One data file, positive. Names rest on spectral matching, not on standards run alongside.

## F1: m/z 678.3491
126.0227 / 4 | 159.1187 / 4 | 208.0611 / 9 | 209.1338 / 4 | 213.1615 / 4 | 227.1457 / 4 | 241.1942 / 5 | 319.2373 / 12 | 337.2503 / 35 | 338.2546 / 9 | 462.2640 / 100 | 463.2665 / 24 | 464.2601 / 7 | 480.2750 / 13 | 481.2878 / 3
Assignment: Likely formula C32H55NO12S ([M+H]+, ion C32H56NO12S+). Retention 264 s.
Ranked candidates for C32H55NO12S [M+H]+: 0.43 CC(CCC(=O)NCCS(=O)(=O)O)C1CCC2C3C(O)CC4CC(OC5OC(CO)C(O)C(O)C5O)CCC4(C)C3CC(O)C12C; 0.57 not listed
Annotated peaks: 337.2503 C24H33O+; 241.1942 C18H25+; 227.1457 C13H23OS+; 208.0611 C10H10NO4+; 126.0227 C2H8NO3S+

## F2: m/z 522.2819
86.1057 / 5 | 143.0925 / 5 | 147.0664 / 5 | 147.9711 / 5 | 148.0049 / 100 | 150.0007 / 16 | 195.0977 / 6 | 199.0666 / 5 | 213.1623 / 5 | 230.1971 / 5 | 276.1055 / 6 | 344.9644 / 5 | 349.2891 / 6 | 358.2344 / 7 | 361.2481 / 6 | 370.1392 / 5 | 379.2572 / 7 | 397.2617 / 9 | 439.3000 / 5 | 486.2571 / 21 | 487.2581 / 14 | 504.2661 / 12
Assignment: Likely formula C26H45NO6S ([M+Na]+, ion C26H45NNaO6S+). Class: Steroids and steroid derivatives. Retention 338 s.
Ranked candidates for C26H45NO6S [M+Na]+: 0.11 Taurodeoxycholic acid, CC(CCC(=O)NCCS(=O)(=O)O)C1CCC2C3CCC4CC(O)CCC4(C)C3CC(O)C12C; 0.04 CC(CCC(=O)NCCS(=O)(=O)O)C1CCC2C1C(C)CC1C2C(O)CC2CC(O)CCC21C; 0.85 not listed
Annotated peaks: 358.2344 C20H33NNaO3+; 148.0049 C2H7NNaO3S+; 147.9711 C3H2NO4S+; 147.0664 C6H11O4+

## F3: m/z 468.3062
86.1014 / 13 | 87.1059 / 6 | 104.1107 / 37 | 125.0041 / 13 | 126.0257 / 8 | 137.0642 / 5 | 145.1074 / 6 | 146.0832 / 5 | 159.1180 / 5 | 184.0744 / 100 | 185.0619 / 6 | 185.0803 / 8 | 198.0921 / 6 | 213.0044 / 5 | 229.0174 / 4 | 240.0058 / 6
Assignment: The ion is C22H47NO7P+. Class: Glycerophospholipids. Retention 360 s.
Annotated peaks: 198.0921 C13H12NO+; 184.0744 C5H15NO4P+; 159.1180 C12H15+

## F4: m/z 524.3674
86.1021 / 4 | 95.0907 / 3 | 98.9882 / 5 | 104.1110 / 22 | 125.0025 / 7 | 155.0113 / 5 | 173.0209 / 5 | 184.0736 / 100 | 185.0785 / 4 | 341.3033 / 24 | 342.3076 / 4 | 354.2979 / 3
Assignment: C26H54NO7P, [M+H]+: LPC 18:0 or an isomer (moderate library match). Compound class: lysophosphatidylcholine. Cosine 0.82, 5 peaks. Retention 442 s.
Annotated peaks: 341.3033 C21H41O3+; 184.0736 C5H15NO4P+

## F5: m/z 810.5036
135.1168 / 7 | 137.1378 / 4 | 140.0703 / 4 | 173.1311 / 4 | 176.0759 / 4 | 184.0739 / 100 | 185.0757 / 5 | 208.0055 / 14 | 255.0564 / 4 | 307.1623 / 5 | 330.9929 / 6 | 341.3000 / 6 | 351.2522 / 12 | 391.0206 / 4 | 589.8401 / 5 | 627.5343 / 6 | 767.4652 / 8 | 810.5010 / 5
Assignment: Level 4: C47H73NO8P+. Retention 452 s.
Annotated peaks: 810.5010 precursor; 767.4652 C45H68O8P+; 351.2522 C21H35O4+; 184.0739 C5H15NO4P+; 135.1168 C10H15+

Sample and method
Source: Mus musculus
Acquired on: maXis 4G
Sample metadata: treatment: taurocholic acid gavage; material: gallbladder; extract: methanol-water (7:3)
Project: Bile acids gavage experiment
Tags: bile acids, mice
